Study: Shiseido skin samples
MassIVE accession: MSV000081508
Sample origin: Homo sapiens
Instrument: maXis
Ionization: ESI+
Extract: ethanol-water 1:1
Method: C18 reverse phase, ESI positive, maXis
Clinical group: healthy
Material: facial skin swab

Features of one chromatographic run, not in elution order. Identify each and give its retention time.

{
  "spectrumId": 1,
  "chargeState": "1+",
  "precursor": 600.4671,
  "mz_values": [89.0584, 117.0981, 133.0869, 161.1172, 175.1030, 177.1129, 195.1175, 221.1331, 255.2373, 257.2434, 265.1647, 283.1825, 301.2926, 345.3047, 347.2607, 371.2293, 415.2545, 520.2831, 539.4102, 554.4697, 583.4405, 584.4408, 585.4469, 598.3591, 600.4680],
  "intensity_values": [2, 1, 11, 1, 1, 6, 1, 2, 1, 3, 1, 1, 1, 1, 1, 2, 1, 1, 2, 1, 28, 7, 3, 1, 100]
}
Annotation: Ion formula C30H66NO10+; adduct and structure open. Likely class: Organooxygen compounds. Observed at 6.6 min.
Fragment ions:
- 600.4680 = C30H66NO10+ precursor
- 584.4408 = C29H62NO10+ (CH4 lost)
- 583.4405 = C30H63O10+ (NH3 lost)
- 539.4102 = C28H59O9+ (C2H7NO lost)
- 415.2545 = C18H39O10+ (C12H27N lost)
- 371.2293 = C16H35O9+
- 221.1331 = C17H17+
- 195.1175 = C15H15+
- 177.1129 = C8H17O4+
- 161.1172 = C8H17O3+
- 133.0869 = C6H13O3+
- 89.0584 = C4H9O2+

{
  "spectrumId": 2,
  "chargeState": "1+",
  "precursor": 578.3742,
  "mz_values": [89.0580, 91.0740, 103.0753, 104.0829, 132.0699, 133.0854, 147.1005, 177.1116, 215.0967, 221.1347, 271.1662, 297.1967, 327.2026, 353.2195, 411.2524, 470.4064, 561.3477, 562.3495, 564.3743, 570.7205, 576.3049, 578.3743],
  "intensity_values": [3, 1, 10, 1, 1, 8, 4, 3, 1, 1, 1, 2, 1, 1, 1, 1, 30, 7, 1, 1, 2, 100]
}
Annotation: Likely formula C25H52O13 ([M+NH4]+, ion C25H56NO13+). Likely class: Organooxygen compounds. Observed at 3.1 min.
Fragment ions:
- 578.3743 = C25H56NO13+ precursor
- 561.3477 = C25H53O13+ (NH3 lost)
- 327.2026 = C14H31O8+
- 221.1347 = C17H17+
- 177.1116 = C8H17O4+
- 147.1005 = C7H15O3+
- 133.0854 = C6H13O3+
- 103.0753 = C5H11O2+
- 89.0580 = C4H9O2+
Chance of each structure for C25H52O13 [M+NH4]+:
- COCCOCCOCCOCCOCCOCCOCCOCCOCCOCCOCCOCCO 53%
- none of these 47%

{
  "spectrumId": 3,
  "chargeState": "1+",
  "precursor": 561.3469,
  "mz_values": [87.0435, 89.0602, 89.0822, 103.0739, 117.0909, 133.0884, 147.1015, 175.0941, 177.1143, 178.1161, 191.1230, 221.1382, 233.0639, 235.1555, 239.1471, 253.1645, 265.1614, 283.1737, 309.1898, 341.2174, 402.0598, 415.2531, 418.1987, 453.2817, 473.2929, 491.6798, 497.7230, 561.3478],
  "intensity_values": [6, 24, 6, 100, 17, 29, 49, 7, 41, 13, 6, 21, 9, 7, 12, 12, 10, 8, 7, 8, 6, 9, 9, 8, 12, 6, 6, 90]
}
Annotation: Likely formula C25H52O13 ([M+H]+, ion C25H53O13+). Likely class: Organooxygen compounds. Observed at 3.1 min.
Fragment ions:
- 561.3478 = C25H53O13+ precursor
- 473.2929 = C21H45O11+ (C4H8O2 lost)
- 415.2531 = C18H39O10+ (C7H14O3 lost)
- 341.2174 = C15H33O8+
- 309.1898 = C14H29O7+
- 283.1737 = C12H27O7+
- 265.1614 = C19H21O+
- 253.1645 = C11H25O6+
- 239.1471 = C10H23O6+
- 235.1555 = C11H23O5+
- 233.0639 = C9H13O7+
- 221.1382 = C10H21O5+
- 177.1143 = C8H17O4+
- 147.1015 = C7H15O3+
- 117.0909 = C6H13O2+
- 103.0739 = C5H11O2+
- 89.0602 = C4H9O2+
- 87.0435 = C4H7O2+
Chance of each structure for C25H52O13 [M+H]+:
- COCCOCCOCCOCCOCCOCCOCCOCCOCCOCCOCCOCCO 30%
- none of these 70%

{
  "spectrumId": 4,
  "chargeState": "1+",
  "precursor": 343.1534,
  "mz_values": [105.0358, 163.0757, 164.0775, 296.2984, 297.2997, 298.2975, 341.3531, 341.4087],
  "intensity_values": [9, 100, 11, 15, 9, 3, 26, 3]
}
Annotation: Di(propylene glycol) dibenzoate, CC(COCC(C)OC(=O)c1ccccc1)OC(=O)c1ccccc1 or a close isomer (C20H22O5, [M+H]+). Observed at 6.1 min.
Fragment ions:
- 163.0757 = C10H11O2+ (C10H12O3 lost)
Chance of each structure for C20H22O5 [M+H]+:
- Di(propylene glycol) dibenzoate, CC(COCC(C)OC(=O)c1ccccc1)OC(=O)c1ccccc1 44%
- 2-(2-benzoyloxypropoxy)propyl benzoate, CC(COC(=O)c1ccccc1)OCC(C)OC(=O)c1ccccc1 17%
- 2-(1-benzoyloxypropan-2-yloxy)propyl benzoate, CC(COC(=O)c1ccccc1)OC(C)COC(=O)c1ccccc1 10%
- 3-(3-benzoyloxypropoxy)propyl benzoate, O=C(OCCCOCCCOC(=O)c1ccccc1)c1ccccc1 7%
- none of these 22%

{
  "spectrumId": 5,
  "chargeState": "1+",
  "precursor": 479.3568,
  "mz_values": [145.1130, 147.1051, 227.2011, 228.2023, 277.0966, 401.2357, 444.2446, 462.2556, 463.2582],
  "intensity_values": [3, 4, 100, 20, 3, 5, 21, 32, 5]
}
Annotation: Ion formula C25H51O8+; adduct and structure open. Another ion of the same compound would help confirm this. Observed at 6.9 min.
Fragment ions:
- 227.2011 = C14H27O2+

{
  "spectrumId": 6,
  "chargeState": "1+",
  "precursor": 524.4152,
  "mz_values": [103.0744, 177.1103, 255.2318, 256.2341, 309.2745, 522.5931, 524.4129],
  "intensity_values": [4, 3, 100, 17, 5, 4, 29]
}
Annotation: Likely formula C27H54O8 ([M+NH4]+, ion C27H58NO8+). Likely class: Fatty Acyls. Observed at 7.5 min.
Fragment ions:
- 524.4129 = C27H58NO8+ precursor
- 255.2318 = C16H31O2+
Chance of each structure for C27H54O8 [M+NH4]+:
- CCCCCCCCCCCCCC(=O)OCCOCCOCCOCCOCCOCCOC (in silico) 23%
- none of these 77%

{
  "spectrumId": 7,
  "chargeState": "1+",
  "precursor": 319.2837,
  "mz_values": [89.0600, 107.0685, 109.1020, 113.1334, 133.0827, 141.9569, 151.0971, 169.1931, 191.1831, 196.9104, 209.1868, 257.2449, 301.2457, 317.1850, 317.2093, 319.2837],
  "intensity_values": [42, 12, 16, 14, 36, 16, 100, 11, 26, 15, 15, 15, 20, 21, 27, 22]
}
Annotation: Likely formula C18H38O4 ([M+H]+, ion C18H39O4+). Likely class: Organooxygen compounds. Observed at 6.1 min.
Fragment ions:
- 319.2837 = C18H39O4+ precursor
- 257.2449 = C16H33O2+ (C2H6O2 lost)
- 151.0971 = C6H15O4+ (C12H24 lost)
- 113.1334 = C8H17+
- 109.1020 = C8H13+
- 107.0685 = C4H11O3+
Chance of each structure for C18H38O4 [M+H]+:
- Triethylene Glycol Monododecyl Ether, CCCCCCCCCCCCOCCOCCOCCO 25%
- none of these 75%

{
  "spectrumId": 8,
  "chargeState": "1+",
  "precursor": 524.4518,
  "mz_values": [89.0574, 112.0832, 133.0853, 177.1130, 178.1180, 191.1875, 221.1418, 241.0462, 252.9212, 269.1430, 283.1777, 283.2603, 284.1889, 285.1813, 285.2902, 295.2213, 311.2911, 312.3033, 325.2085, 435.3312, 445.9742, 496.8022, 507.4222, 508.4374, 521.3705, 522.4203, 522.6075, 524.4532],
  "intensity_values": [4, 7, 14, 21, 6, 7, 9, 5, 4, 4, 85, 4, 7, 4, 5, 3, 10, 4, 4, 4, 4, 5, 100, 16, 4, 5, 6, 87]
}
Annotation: Likely formula C28H58O7 ([M+NH4]+, ion C28H62NO7+). Likely class: Organooxygen compounds. Observed at 7.9 min.
Fragment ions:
- 524.4532 = C28H62NO7+ precursor
- 507.4222 = C28H59O7+ (NH3 lost)
Chance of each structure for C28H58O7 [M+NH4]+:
- CCCCCCCCCCCCCCCCOCCOCCOCCOCCOCCOCCO 52%
- none of these 48%

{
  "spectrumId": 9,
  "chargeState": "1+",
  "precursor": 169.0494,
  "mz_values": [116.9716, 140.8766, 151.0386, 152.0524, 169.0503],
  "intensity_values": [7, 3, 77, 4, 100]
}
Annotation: Likely formula C8H8O4 ([M+H]+, ion C8H9O4+). Observed at 3.4 min.
Fragment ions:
- 169.0503 = C8H9O4+ precursor
- 151.0386 = C8H7O3+ (H2O lost)
Chance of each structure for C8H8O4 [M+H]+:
- 3-Methoxysalicylic acid, COc1cccc(C(=O)O)c1O 36%
- none of these 64%
